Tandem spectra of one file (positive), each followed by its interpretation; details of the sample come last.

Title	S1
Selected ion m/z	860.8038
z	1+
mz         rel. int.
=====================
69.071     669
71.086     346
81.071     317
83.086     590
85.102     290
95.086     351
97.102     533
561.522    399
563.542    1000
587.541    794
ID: Ion C55H106NO5+, likely [M+NH4]+ of C55H102O5; structure open. Class: Glycerolipids. (p = 0.99). Elutes at 1023 s.
Assigned peaks: m/z 587.541 C39H71O3+ | m/z 563.542 C37H71O3+ | m/z 97.102 C7H13+ | m/z 95.086 C7H11+ | m/z 85.102 C6H13+ | m/z 83.086 C6H11+ | m/z 81.071 C6H9+ | m/z 71.086 C5H11+ | m/z 69.071 C5H9+

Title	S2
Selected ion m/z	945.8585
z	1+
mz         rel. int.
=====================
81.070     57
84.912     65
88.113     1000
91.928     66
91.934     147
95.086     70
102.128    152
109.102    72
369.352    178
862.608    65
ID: Ion formula C59H113N2O6+; adduct and structure open. This ion alone may not settle the call. (p = 0.93). Elutes at 1024 s.
Assigned peaks: m/z 109.102 C8H13+ | m/z 102.128 C6H16N+ | m/z 95.086 C7H11+ | m/z 88.113 C5H14N+ | m/z 81.070 C6H9+

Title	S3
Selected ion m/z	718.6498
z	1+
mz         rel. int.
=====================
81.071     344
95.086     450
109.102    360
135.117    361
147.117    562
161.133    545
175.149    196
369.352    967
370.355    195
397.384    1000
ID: CE 22:4, C49H80O2, [M+NH4]+; cholesteryl ester by its class-specific fragments. Double-bond position and branching are not determined. Elutes at 1025 s.
Assigned peaks: m/z 397.384 C29H49+ | m/z 369.352 C27H45+ | m/z 175.149 C13H19+ | m/z 161.133 C12H17+ | m/z 147.117 C11H15+ | m/z 135.117 C10H15+ | m/z 109.102 C8H13+ | m/z 95.086 C7H11+ | m/z 81.071 C6H9+

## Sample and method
Source: Homo sapiens
MS platform: Q-Exactive
Preparation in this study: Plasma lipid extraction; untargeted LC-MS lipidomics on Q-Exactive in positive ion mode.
Clinical group: normal control
Method: positive mode LC-MS, Q-Exactive
Material: plasma
Data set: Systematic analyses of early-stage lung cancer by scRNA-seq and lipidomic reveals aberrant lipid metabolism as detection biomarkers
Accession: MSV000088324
